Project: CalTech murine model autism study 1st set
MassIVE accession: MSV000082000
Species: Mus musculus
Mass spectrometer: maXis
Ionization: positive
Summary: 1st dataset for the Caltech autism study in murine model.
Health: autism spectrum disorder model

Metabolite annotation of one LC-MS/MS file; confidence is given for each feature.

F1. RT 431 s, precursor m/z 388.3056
85.0271 348 C4H5O2+
86.0283 28
129.0752 32
144.1019 26 C7H14NO2+
145.0500 49
189.1675 24
288.9329 21
342.1378 24
386.2921 20
388.3047 999 C21H42NO5+ (precursor)
Annotation: Lipid: CAR 14:0;O (C21H41NO5, [M+H]+).

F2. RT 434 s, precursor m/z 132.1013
84.0134 90
86.0961 999 C5H12N+ loss of CH2O2
104.0059 71
108.9844 82
112.0306 85
114.0882 76
118.0354 112
119.0304 74
130.0337 90
132.1003 988 C6H14NO2+ (precursor)
Annotation: C6H14NO2+; most likely C6H13NO2 as [M+H]+. No structure assigned.
Ranked candidates for C6H13NO2 [M+H]+: 0.18 Leucine, CC(C)CC(N)C(=O)O | 0.04 Isoleucine, CCC(C)C(N)C(=O)O | 0.78 other

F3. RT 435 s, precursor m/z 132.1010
86.0958 706 C5H12N+ loss of CH2O2
88.0056 56
116.0710 48 C5H10NO2+ loss of CH4
121.9677 39
130.1071 54
132.0999 999 C6H14NO2+ (precursor)
Annotation: C6H14NO2+; most likely C6H13NO2 as [M+H]+. No structure assigned. Likely class: Carboxylic acids and derivatives.
Ranked candidates for C6H13NO2 [M+H]+: 0.30 Isoleucine, CCC(C)C(N)C(=O)O | 0.04 Leucine, CC(C)CC(N)C(=O)O | 0.66 other

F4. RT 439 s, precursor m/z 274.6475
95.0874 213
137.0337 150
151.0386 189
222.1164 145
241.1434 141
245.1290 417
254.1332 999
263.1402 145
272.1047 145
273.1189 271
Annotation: Not annotated.

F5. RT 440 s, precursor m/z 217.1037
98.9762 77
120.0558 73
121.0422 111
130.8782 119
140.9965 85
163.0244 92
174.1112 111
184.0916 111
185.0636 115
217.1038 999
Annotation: No annotation.

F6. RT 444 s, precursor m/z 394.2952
81.0697 31 C6H9+
85.0276 210 C4H5O2+
109.1007 56 C8H13+
129.0168 25 C5H5O4+
135.1150 27 C10H15+
138.0207 27
144.1020 29 C7H14NO2+
185.1372 31
371.2816 24
394.2947 999 C23H40NO4+ (precursor)
Annotation: acylcarnitine; CAR 16:3; C23H39NO4; [M+H]+. The chain is known only by its carbons and double bonds.

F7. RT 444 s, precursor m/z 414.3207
85.0277 210 C4H5O2+
97.1009 22 C7H13+
103.9430 23
109.1029 22
135.0781 24
144.1001 56 C7H14NO2+
145.0515 50 C9H7NO+•
269.1553 22
412.3033 82
414.3215 999 C23H44NO5+ (precursor)
Annotation: Fragments are those of a acylcarnitine. Mass fits CAR 16:1;O, C23H43NO5, as [M+H]+.

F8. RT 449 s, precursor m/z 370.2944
85.0275 147 C4H5O2+
86.0312 10
144.1008 17 C7H14NO2+
191.1798 9
209.1884 9 C14H25O+ loss of C7H15NO3
311.2218 36
370.2948 999 C21H40NO4+ (precursor)
Annotation: CAR 14:1, C21H39NO4, [M+H]+; acylcarnitine by its class-specific fragments.

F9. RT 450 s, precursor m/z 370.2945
85.0275 149 C4H5O2+
109.0994 7 C8H13+
135.1162 7 C10H15+
144.1010 23 C7H14NO2+
209.1873 9 C14H25O+ loss of C7H15NO3
311.2204 44 C18H31O4+ loss of C3H9N
370.2949 999 C21H40NO4+ (precursor)
Annotation: Lipid: CAR 14:1 (C21H39NO4, [M+H]+).

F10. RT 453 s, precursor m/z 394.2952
81.0696 21 C6H9+
85.0274 176 C4H5O2+
93.0701 31 C7H9+
121.1010 24 C9H13+
135.1164 31 C10H15+
144.1023 31
149.1313 17 C11H17+
157.0476 23 C7H9O4+
191.1771 27 C14H23+
394.2948 999 C23H40NO4+ (precursor)
Annotation: Fragments are those of a acylcarnitine. Mass fits CAR 16:3, C23H39NO4, as [M+H]+. Double-bond position and branching are not determined.

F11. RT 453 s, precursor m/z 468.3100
86.0949 44 C5H12N+
124.9992 133 C2H6O4P+
184.0726 999 C5H15NO4P+
185.0762 73
466.3451 65
468.3100 456 C22H47NO7P+ (precursor)
Annotation: Composition C22H47NO7P+; not identified further. Likely class: Glycerophospholipids.

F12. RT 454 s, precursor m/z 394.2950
79.0523 19
81.0697 14 C6H9+
85.0283 145 C4H5O2+
95.0849 21 C7H11+
107.0848 14 C8H11+
109.0992 16 C8H13+
121.1006 36 C9H13+
144.1051 21
191.1799 28
394.2947 999 C23H40NO4+ (precursor)
Annotation: Composition C23H40NO4+; not identified further. Likely class: Fatty Acyls.

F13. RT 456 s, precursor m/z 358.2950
85.0277 178 C4H5O2+
86.0333 12
95.0856 11 C7H11+
144.1016 16 C7H14NO2+
163.0745 12 C10H11O2+ loss of C10H29NO2
194.1136 13
197.1868 26
299.2227 48
300.2195 17
358.2932 999 C20H40NO4+ (precursor)
Annotation: Level 3: CAR 13:0 | C20H39NO4 | [M+H]+.

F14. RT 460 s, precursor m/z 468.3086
86.0965 19 C5H12N+
104.1059 146 C5H14NO+
124.9984 45 C2H6O4P+
166.0626 20 C5H13NO3P+
184.0725 444 C5H15NO4P+
450.3026 36
468.3079 999 C22H47NO7P+ (precursor)
Annotation: [M+H]+ of LPC 14:0, C22H46NO7P (rule-based lipid annotation).

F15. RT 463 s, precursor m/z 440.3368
81.0697 26 C6H9+
85.0277 231 C4H5O2+
86.0295 13
95.0849 32 C7H11+
109.1051 10
123.1177 11
144.1011 41 C7H14NO2+
145.0482 57 C6H9O4+
219.2115 22
440.3364 999 C25H46NO5+ (precursor)
Annotation: Level 3: CAR 18:2;O | C25H45NO5 | [M+H]+.

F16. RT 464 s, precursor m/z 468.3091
86.0977 80
104.1059 250 C5H14NO+
125.0001 131 C2H6O4P+
166.0607 85 C5H13NO3P+
184.0403 57
184.0721 705 C5H15NO4P+
185.0712 66
257.9357 59
466.3269 65
468.3069 999 C22H47NO7P+ (precursor)
Annotation: Lipid: LPC 14:0 (C22H46NO7P, [M+H]+).

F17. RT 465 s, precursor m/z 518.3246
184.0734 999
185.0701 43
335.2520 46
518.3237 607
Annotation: Level 3: LPC 18:3 | C26H48NO7P | [M+H]+.

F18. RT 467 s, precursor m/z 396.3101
85.0276 137 C4H5O2+
95.0853 6 C7H11+
109.0999 7 C8H13+
137.1308 6 C10H17+
144.1008 16 C7H14NO2+
217.1943 7 C16H25+ loss of C7H17NO4
235.2072 7
337.2396 8
396.3095 999 C23H42NO4+ (precursor)
Annotation: Composition C23H42NO4+; not identified further. Likely class: Fatty Acyls.

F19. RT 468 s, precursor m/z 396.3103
83.0850 6 C6H11+
85.0277 132 C4H5O2+
109.1009 6 C8H13+
144.1012 15 C7H14NO2+
217.1946 7 C16H25+ loss of C7H17NO4
337.2382 7
396.3105 999 C23H42NO4+ (precursor)
Annotation: [M+H]+ of CAR 16:2, C23H41NO4 (rule-based lipid annotation).

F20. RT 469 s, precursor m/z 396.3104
83.0843 6 C6H11+
85.0278 128 C4H5O2+
86.0310 7
95.0844 7 C7H11+
135.1161 6 C10H15+
144.1013 17 C7H14NO2+
217.1971 8
235.2040 7 C16H27O+ loss of C7H15NO3
337.2348 8 C20H33O4+ loss of C3H9N
396.3106 999 C23H42NO4+ (precursor)
Annotation: [M+H]+ of CAR 16:2, C23H41NO4 (rule-based lipid annotation).

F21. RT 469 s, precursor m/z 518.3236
86.0942 40
104.1072 79 C5H14NO+
125.0017 95
184.0715 693 C5H15NO4P+
335.2566 86 C21H35O3+ loss of C5H14NO4P
457.2349 40
479.2094 84
501.3177 47
516.3097 107
518.3237 999 C26H49NO7P+ (precursor)
Annotation: Level 3: LPC 18:3 | C26H48NO7P | [M+H]+.

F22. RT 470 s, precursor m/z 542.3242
86.0953 33 C5H12N+
104.1057 212 C5H14NO+
124.9988 79 C2H6O4P+
184.0728 758 C5H15NO4P+
185.0759 53
258.1084 31 C8H21NO6P+
359.2550 56 C23H35O3+ loss of C5H14NO4P
524.3140 35
542.3229 999 C28H49NO7P+ (precursor)
Annotation: LPC 20:5, C28H48NO7P, [M+H]+; lysophosphatidylcholine by its class-specific fragments. Double-bond position and branching are not determined.

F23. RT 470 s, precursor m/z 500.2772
117.0741 82
131.0853 43 C10H11+
201.1642 65
285.2130 42
359.2584 246
482.2701 237
489.2918 43
498.2423 85
498.7404 60
500.2769 999 C25H43NO7P+ (precursor)
Annotation: lysophosphatidylethanolamine; LPE 20:5; C25H42NO7P; [M+H]+.

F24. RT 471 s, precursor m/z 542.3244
104.1064 199 C5H14NO+
124.9991 72 C2H6O4P+
184.0731 675
185.0772 47
258.1095 31
359.2580 39
524.3133 41 C28H47NO6P+ loss of H2O
540.3055 30
542.3236 999 C28H49NO7P+ (precursor)
Annotation: Lipid: LPC 20:5 (C28H48NO7P, [M+H]+).

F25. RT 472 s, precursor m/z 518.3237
86.0961 34 C5H12N+
104.1062 205 C5H14NO+
125.0000 46 C2H6O4P+
166.0641 32 C12H8N+
184.0726 659 C5H15NO4P+
185.0762 35
335.2569 59 C21H35O3+ loss of C5H14NO4P
500.3109 28 C26H47NO6P+ loss of H2O
518.3240 999 C26H49NO7P+ (precursor)
Annotation: [M+H]+ of LPC 18:3, C26H48NO7P (rule-based lipid annotation).

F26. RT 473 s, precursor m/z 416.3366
85.0273 206 C4H5O2+
119.0839 51 C9H11+
135.0786 11 C9H11O+
144.1005 32 C7H14NO2+
145.0479 51 C6H9O4+
339.2525 26 C20H35O4+ loss of C3H11NO
416.3367 999 C23H46NO5+ (precursor)
Annotation: CAR 16:0;O, C23H45NO5, [M+H]+; acylcarnitine by its class-specific fragments.

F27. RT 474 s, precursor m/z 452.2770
181.0053 43
184.0711 65 C5H15NO4P+
281.2679 54
311.2563 614 C19H35O3+ loss of C2H8NO4P
312.2625 87
345.0526 40
392.2233 64
434.2611 136 C21H41NO6P+ loss of H2O
435.2700 76
452.2759 999 C21H43NO7P+ (precursor)
Annotation: Composition C21H43NO7P+; not identified further. Likely class: Glycerophospholipids.

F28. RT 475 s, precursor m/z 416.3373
85.0279 215 C4H5O2+
86.0295 11
119.0841 44 C9H11+
135.0801 10 C9H11O+
144.1008 25 C7H14NO2+
145.0489 69 C6H9O4+
339.2515 23 C20H35O4+ loss of C3H11NO
340.2548 9
416.3369 999 C23H46NO5+ (precursor)
Annotation: CAR 16:0;O, C23H45NO5, [M+H]+; acylcarnitine by its class-specific fragments. The places of the oxygens and of any double bond are not determined.

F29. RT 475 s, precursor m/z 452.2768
125.0002 109
184.0738 163 C12H10NO+
311.2585 999
312.2674 352
356.8418 118
357.0545 112
357.6505 112
399.7521 131
434.2641 279 C21H41NO6P+ loss of H2O
452.2804 813
Annotation: Level 4: C21H43NO7P+.

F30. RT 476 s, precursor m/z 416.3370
85.0275 149 C4H5O2+
119.0843 48 C9H11+
121.0993 7 C9H13+
133.0720 7
135.0784 8 C9H11O+
144.1000 30 C7H14NO2+
145.0490 40 C6H9O4+
255.2290 11 C16H31O2+ loss of C7H15NO3
339.2554 23
416.3367 999 C23H46NO5+ (precursor)
Annotation: Lipid: CAR 16:0;O (C23H45NO5, [M+H]+).

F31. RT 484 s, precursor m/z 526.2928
385.2732 999 C25H37O3+ loss of C2H8NO4P
386.2759 238
526.2923 244 C27H45NO7P+ (precursor)
Annotation: LPE 22:6, C27H44NO7P, [M+H]+; lysophosphatidylethanolamine by its class-specific fragments. The chain is known only by its carbons and double bonds.

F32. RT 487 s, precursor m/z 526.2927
105.0695 41 C8H9+
131.0843 46 C10H11+
385.2730 999 C25H37O3+ loss of C2H8NO4P
386.2771 200
526.2941 219 C27H45NO7P+ (precursor)
Annotation: lysophosphatidylethanolamine; LPE 22:6; C27H44NO7P; [M+H]+.

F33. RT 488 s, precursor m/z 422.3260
81.0686 18 C6H9+
85.0274 116 C4H5O2+
95.0845 24 C7H11+
107.0844 8 C8H11+
109.1004 12 C8H13+
121.0990 10
144.1010 27 C7H14NO2+
145.0998 10 C11H13+
173.1314 7 C13H17+
422.3251 999 C25H44NO4+ (precursor)
Annotation: Composition C25H44NO4+; not identified further. Likely class: Fatty Acyls.

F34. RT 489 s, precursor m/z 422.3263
81.0687 23 C6H9+
85.0275 174 C4H5O2+
95.0842 27 C7H11+
109.1001 13 C8H13+
121.1008 14 C9H13+
135.1152 21 C10H15+
144.0998 39 C7H14NO2+
279.1567 12 C16H23O4+ loss of C9H21N
363.2512 19 C22H35O4+ loss of C3H9N
422.3262 999 C25H44NO4+ (precursor)
Annotation: Level 3: CAR 18:3 | C25H43NO4 | [M+H]+.

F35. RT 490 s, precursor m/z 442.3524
81.0702 11 C6H9+
85.0272 135 C4H5O2+
86.0306 6
95.0837 9 C7H11+
144.1015 20 C7H14NO2+
145.0467 34
204.1259 6
365.2817 6
442.3527 999 C25H48NO5+ (precursor)
Annotation: CAR 18:1;O, C25H47NO5, [M+H]+; acylcarnitine by its class-specific fragments.

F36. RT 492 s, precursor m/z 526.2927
184.0729 30 C5H15NO4P+
338.2760 41
354.2774 31 C24H36NO+ loss of C3H9O6P
385.2730 339 C25H37O3+ loss of C2H8NO4P
386.2781 73
508.2813 186 C27H43NO6P+ loss of H2O
509.2885 30
523.2885 30
523.3504 68
526.2928 999 C27H45NO7P+ (precursor)
Annotation: Composition C27H45NO7P+; not identified further. Likely class: Glycerophospholipids.

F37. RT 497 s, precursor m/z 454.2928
85.0980 68
161.1310 65 C12H17+
179.0481 102
282.2833 89
283.2809 71
313.2714 999 C19H37O3+ loss of C2H8NO4P
314.2751 320
433.1220 65
452.3507 80
454.2893 155 C21H45NO7P+ (precursor)
Annotation: Fragments are those of a lysophosphatidylethanolamine. Mass fits LPE 16:0, C21H44NO7P, as [M+H]+. The spectrum gives chain length, not branching or attachment site.

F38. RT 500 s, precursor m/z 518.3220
104.1063 130 C5H14NO+
146.9810 302 C2H5NaO4P+
184.0720 444
313.2739 215
337.2686 67 C19H38NaO3+ loss of C5H12NO4P
459.2464 292 C21H41NaO7P+ loss of C3H9N
515.3101 92
515.8137 89
516.3089 65
518.3222 999 C24H50NNaO7P+ (precursor)
Annotation: Composition C24H50NNaO7P+; not identified further. Likely class: Glycerophospholipids.
